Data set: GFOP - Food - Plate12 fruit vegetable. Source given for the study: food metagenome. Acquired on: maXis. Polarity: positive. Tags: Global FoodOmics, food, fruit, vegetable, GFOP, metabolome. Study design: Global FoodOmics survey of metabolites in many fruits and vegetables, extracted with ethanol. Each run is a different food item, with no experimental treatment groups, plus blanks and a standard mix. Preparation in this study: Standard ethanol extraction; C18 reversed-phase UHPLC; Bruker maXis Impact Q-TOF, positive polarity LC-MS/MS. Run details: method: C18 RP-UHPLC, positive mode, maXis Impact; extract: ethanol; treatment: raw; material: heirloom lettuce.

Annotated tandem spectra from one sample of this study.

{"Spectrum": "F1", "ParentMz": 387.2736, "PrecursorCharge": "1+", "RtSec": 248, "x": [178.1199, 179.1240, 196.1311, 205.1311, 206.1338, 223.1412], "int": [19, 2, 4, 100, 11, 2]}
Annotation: Composition C20H36N4NaO2+; not identified further. Estimated probability 0.98.
Peaks:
205.1311: C10H18N2NaO+ (loss of C10H18N2O)
178.1199: C9H17NNaO+

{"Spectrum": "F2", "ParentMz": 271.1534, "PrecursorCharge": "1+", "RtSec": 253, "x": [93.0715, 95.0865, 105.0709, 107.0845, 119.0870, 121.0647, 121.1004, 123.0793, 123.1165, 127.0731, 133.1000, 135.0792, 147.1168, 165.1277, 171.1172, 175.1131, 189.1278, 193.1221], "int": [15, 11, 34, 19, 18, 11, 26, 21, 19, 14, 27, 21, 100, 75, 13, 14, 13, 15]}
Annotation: Level 3: related to FA 12:2;O2, with +C2H2O (+42.0106 Da). Likely C14H22O5, observed as [M+H]+. Treat the relationship as a lead only.
Peaks:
193.1221: C12H17O2+ (loss of C2H6O3)
189.1278: C13H17O+ (loss of CH6O4)
175.1131: C12H15O+ (loss of C2H8O4)
165.1277: C11H17O+ (loss of C3H6O4)
147.1168: C11H15+ (loss of C3H8O5)
135.0792: C9H11O+ (loss of C5H12O4)
133.1000: C10H13+ (loss of C4H10O5)
123.1165: C9H15+ (loss of C5H8O5)
123.0793: C8H11O+ (loss of C6H12O4)
121.1004: C9H13+ (loss of C5H10O5)
121.0647: C8H9O+ (loss of C6H14O4)
119.0870: C9H11+ (loss of C5H12O5)
107.0845: C8H11+ (loss of C6H12O5)
105.0709: C8H9+ (loss of C6H14O5)
95.0865: C7H11+ (loss of C7H12O5)

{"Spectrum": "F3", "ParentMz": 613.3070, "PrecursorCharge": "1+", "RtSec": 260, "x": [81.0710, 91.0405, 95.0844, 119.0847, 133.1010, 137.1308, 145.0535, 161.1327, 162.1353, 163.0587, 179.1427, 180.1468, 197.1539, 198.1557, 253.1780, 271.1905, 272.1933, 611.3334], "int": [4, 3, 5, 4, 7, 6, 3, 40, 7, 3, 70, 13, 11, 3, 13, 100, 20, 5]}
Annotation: Likely formula C27H48O15 ([M+H]+, ion C27H49O15+). Estimated probability 0.91.
Peaks:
271.1905: C15H27O4+
253.1780: C15H25O3+
197.1539: C12H21O2+
179.1427: C12H19O+
161.1327: C12H17+
133.1010: C10H13+
95.0844: C7H11+

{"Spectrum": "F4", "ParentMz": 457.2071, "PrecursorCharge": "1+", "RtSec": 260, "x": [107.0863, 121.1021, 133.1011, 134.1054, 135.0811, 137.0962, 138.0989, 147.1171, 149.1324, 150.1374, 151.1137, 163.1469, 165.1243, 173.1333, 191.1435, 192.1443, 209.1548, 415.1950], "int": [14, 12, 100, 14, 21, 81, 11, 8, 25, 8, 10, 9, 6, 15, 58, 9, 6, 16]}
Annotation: Likely formula C22H32O10 ([M+H]+, ion C22H33O10+). Estimated probability 0.94.
Possible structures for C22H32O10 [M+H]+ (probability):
CC1=CC(=O)CC(C)(C)C1C=CC(C)OC1OC(COC(=O)CC(=O)O)C(O)C(O)C1O (in silico), p=0.19
not listed, p=0.81
Peaks:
415.1950: C20H31O9+ (loss of C2H2O)
209.1548: C13H21O2+
191.1435: C13H19O+
173.1333: C13H17+
163.1469: C12H19+
149.1324: C11H17+
147.1171: C11H15+
137.0962: C9H13O+
135.0811: C9H11O+
133.1011: C10H13+
121.1021: C9H13+
107.0863: C8H11+

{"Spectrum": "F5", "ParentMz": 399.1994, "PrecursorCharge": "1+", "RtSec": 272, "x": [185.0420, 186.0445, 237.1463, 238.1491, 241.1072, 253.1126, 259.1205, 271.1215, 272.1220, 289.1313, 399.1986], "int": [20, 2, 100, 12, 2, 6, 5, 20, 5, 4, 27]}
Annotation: Likely formula C18H32O8 ([M+Na]+, ion C18H32NaO8+). Estimated probability 0.98.
Peaks:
399.1986: precursor
237.1463: C12H22NaO3+ (loss of C6H10O5)
185.0420: C6H10NaO5+

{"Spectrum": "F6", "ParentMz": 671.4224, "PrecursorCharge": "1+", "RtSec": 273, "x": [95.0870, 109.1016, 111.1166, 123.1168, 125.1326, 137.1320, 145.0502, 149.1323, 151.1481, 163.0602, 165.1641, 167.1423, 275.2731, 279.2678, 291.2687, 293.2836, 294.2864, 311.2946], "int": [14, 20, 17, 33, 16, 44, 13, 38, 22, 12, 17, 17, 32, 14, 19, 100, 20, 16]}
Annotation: Likely formula C32H62O14 ([M+H]+, ion C32H63O14+). Estimated probability 0.93.
Peaks:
311.2946: C20H39O2+
293.2836: C20H37O+
291.2687: C20H35O+
279.2678: C19H35O+
275.2731: C20H35+
167.1423: C11H19O+
165.1641: C12H21+
163.0602: C6H11O5+
151.1481: C11H19+
149.1323: C11H17+
145.0502: C6H9O4+
137.1320: C10H17+
125.1326: C9H17+
123.1168: C9H15+
111.1166: C8H15+
109.1016: C8H13+
95.0870: C7H11+

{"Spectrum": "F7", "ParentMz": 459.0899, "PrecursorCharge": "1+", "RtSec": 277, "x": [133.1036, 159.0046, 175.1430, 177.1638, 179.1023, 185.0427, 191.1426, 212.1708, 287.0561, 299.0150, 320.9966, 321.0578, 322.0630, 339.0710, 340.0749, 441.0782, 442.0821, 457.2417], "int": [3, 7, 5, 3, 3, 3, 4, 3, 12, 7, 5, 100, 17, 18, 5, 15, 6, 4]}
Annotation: Likely formula C20H20O11 ([M+Na]+, ion C20H20NaO11+). Estimated probability 0.92.
Peaks:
441.0782: C20H18NaO10+ (loss of H2O)
321.0578: C13H14NaO8+ (loss of C7H6O3)
299.0150: C13H8NaO7+ (loss of C7H12O4)
287.0561: C15H11O6+ (loss of C5H9NaO5)
159.0046: C7H4NaO3+

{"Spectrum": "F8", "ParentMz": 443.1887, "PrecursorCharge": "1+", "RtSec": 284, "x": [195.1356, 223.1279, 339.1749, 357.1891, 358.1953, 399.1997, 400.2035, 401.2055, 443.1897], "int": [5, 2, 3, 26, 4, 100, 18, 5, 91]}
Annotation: Likely formula C19H32O10 ([M+Na]+, ion C19H32NaO10+). Estimated probability 0.96.
Peaks:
443.1897: precursor
399.1997: C18H32NaO8+ (loss of CO2)
357.1891: C16H30NaO7+ (loss of C3H2O3)
195.1356: C10H20NaO2+

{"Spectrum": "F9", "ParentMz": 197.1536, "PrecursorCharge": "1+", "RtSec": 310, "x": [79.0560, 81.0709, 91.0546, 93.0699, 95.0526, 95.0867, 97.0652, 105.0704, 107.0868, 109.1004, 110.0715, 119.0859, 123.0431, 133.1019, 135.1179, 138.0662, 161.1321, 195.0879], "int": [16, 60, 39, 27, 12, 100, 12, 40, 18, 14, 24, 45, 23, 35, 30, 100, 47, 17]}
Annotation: Composition C12H21O2+; not identified further. Estimated probability 0.99.
Peaks:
161.1321: C12H17+ (loss of 2 H2O)
135.1179: C10H15+ (loss of C2H6O2)
133.1019: C10H13+ (loss of C2H8O2)
119.0859: C9H11+ (loss of C3H10O2)
109.1004: C8H13+ (loss of C4H8O2)
107.0868: C8H11+ (loss of C4H10O2)
105.0704: C8H9+ (loss of C4H12O2)
97.0652: C6H9O+ (loss of C6H12O)
95.0867: C7H11+ (loss of C5H10O2)
93.0699: C7H9+ (loss of C5H12O2)
91.0546: C7H7+ (loss of C5H14O2)
81.0709: C6H9+ (loss of C6H12O2)

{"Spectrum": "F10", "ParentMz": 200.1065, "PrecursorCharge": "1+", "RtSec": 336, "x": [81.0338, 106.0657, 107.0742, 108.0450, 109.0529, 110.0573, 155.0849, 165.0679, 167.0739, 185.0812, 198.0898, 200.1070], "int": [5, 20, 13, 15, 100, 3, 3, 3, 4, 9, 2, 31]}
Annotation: Likely formula C13H13NO ([M+H]+, ion C13H14NO+). Estimated probability 0.99.
Peaks:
200.1070: precursor
108.0450: C6H6NO+ (loss of C7H8)
106.0657: C7H8N+ (loss of C6H6O)
81.0338: C5H5O+ (loss of C8H9N)

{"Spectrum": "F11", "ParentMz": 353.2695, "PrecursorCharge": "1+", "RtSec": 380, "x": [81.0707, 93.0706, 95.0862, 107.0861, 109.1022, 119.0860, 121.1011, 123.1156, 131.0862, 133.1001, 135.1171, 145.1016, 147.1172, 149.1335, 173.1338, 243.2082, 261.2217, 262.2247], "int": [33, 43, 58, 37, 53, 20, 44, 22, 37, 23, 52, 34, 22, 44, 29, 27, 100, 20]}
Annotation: Composition C21H37O4+; not identified further. Estimated probability 1.00.
Peaks:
261.2217: C18H29O+ (loss of C3H8O3)
173.1338: C13H17+ (loss of C8H20O4)
149.1335: C11H17+
147.1172: C11H15+
145.1016: C11H13+
135.1171: C10H15+
133.1001: C10H13+
131.0862: C10H11+
123.1156: C9H15+
121.1011: C9H13+
119.0860: C9H11+
109.1022: C8H13+
107.0861: C8H11+
95.0862: C7H11+
93.0706: C7H9+
81.0707: C6H9+

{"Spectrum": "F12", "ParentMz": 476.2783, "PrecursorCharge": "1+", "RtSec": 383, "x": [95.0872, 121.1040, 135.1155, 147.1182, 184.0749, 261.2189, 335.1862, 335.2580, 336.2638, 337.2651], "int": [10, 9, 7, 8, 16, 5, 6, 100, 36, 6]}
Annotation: Composition C23H43NO7P+; not identified further. Estimated probability 1.00.
Peaks:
335.2580: C21H35O3+ (loss of C2H8NO4P)
147.1182: C11H15+
135.1155: C10H15+

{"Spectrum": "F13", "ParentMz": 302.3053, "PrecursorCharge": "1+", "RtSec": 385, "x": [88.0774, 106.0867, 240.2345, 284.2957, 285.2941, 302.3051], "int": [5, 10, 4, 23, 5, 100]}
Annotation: Composition C18H40NO2+; not identified further. Estimated probability 1.00.
Peaks:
302.3051: precursor
284.2957: C18H38NO+ (loss of H2O)

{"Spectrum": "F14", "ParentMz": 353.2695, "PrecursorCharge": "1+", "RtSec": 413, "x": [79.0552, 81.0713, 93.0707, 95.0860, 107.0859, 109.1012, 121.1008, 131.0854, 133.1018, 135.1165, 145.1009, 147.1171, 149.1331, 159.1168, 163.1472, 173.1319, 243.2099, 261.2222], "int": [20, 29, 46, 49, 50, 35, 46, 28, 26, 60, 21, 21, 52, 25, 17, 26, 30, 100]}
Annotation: Likely formula C21H36O4 ([M+H]+, ion C21H37O4+). Estimated probability 0.93.
Peaks:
261.2222: C18H29O+ (loss of C3H8O3)
243.2099: C18H27+ (loss of C3H10O4)
173.1319: C13H17+ (loss of C8H20O4)
163.1472: C12H19+ (loss of C9H18O4)
159.1168: C12H15+ (loss of C9H22O4)
149.1331: C11H17+
147.1171: C11H15+
145.1009: C11H13+
135.1165: C10H15+
133.1018: C10H13+
131.0854: C10H11+
121.1008: C9H13+
109.1012: C8H13+
107.0859: C8H11+
95.0860: C7H11+
93.0707: C7H9+
81.0713: C6H9+
79.0552: C6H7+

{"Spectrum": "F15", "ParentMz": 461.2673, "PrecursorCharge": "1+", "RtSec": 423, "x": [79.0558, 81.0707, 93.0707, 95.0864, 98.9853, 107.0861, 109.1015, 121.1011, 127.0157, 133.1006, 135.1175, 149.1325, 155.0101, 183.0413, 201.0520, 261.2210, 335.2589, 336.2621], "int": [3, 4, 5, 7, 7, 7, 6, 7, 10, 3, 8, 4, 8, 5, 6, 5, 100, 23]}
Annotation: Likely formula C23H41O7P ([M+H]+, ion C23H42O7P+). Likely class: Glycerophospholipids. Estimated probability 1.00.
Possible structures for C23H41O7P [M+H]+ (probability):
CCC=CCC=CCC=CCCCCCCCC(=O)OCC(O)COP(=O)(O)OCC, p=0.44
CCC=CCC=CCC=CCCCCCCCC(=O)OC(CO)COP(=O)(O)OCC (in silico), p=0.04
not listed, p=0.52
Peaks:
335.2589: C21H35O3+ (loss of C2H7O4P)
261.2210: C18H29O+
201.0520: C5H14O6P+
183.0413: C5H12O5P+
155.0101: C3H8O5P+
135.1175: C10H15+
127.0157: C2H8O4P+
121.1011: C9H13+
109.1015: C8H13+
107.0861: C8H11+
98.9853: H4O4P+
95.0864: C7H11+
93.0707: C7H9+
81.0707: C6H9+

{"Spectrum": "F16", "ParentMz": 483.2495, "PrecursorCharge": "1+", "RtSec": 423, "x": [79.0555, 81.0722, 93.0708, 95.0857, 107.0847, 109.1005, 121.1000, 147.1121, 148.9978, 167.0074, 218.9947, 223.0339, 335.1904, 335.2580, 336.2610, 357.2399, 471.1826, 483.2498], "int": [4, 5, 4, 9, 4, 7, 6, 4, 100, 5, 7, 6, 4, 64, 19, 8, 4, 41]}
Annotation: Likely formula C23H41O7P ([M+Na]+, ion C23H41NaO7P+). Estimated probability 0.97.
Possible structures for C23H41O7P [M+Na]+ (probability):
CCC=CCC=CCC=CCCCCCCCC(=O)OCC(O)COP(=O)(O)OCC, p=0.43
CCC=CCC=CCC=CCCCCCCCC(=O)OC(CO)COP(=O)(O)OCC (in silico), p=0.03
not listed, p=0.54
Peaks:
483.2498: precursor
223.0339: C5H13NaO6P+
167.0074: C2H9NaO5P+
148.9978: C2H7NaO4P+
109.1005: C8H13+
107.0847: C8H11+
95.0857: C7H11+
93.0708: C7H9+
79.0555: C6H7+

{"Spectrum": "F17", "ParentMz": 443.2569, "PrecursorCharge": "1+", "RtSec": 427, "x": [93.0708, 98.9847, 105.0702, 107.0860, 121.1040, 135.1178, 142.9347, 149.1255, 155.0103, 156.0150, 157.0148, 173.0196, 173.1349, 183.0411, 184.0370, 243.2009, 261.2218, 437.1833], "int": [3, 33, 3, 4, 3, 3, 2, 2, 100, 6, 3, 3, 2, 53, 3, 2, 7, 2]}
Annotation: Composition C23H40O6P+; not identified further. This ion alone may not settle the call. Estimated probability 0.91.
Peaks:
261.2218: C18H29O+ (loss of C5H11O5P)
183.0411: C5H12O5P+
155.0103: C3H8O5P+
107.0860: C8H11+
98.9847: H4O4P+

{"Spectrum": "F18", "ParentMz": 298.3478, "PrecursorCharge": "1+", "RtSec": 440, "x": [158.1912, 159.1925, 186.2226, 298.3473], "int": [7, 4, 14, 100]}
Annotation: Composition C20H44N+; not identified further. Estimated probability 1.00.
Peaks:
298.3473: precursor
186.2226: C12H28N+ (loss of C8H16)
158.1912: C10H24N+ (loss of C10H20)

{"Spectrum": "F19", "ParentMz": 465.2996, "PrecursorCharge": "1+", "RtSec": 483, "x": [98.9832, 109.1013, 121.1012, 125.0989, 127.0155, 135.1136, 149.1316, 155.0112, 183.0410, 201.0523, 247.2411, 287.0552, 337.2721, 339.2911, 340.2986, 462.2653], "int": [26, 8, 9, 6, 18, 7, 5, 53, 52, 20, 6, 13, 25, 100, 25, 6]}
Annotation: Likely formula C23H45O7P ([M+H]+, ion C23H46O7P+). Estimated probability 0.95.
Possible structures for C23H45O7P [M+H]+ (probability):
CCCCCCCCC=CCCCCCCCC(=O)OCC(O)COP(=O)(O)OCC, p=0.48
CCCCCCCCC=CCCCCCCCC(=O)OCC(O)COP(=O)(OC)OC, p=0.19
not listed, p=0.33
Peaks:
339.2911: C21H39O3+ (loss of C2H7O4P)
337.2721: C21H37O3+ (loss of C2H9O4P)
247.2411: C18H31+
201.0523: C5H14O6P+
183.0410: C5H12O5P+
155.0112: C3H8O5P+
149.1316: C11H17+
127.0155: C2H8O4P+
121.1012: C9H13+
109.1013: C8H13+
98.9832: H4O4P+

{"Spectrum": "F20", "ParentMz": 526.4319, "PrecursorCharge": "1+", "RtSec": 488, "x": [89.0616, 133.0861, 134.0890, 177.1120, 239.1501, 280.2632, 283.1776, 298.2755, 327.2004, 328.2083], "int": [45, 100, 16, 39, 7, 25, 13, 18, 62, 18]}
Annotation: Composition C27H60NO8+; not identified further. Estimated probability 0.99.
Peaks:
327.2004: C14H31O8+ (loss of C13H29N)
280.2632: C18H34NO+
239.1501: C10H23O6+
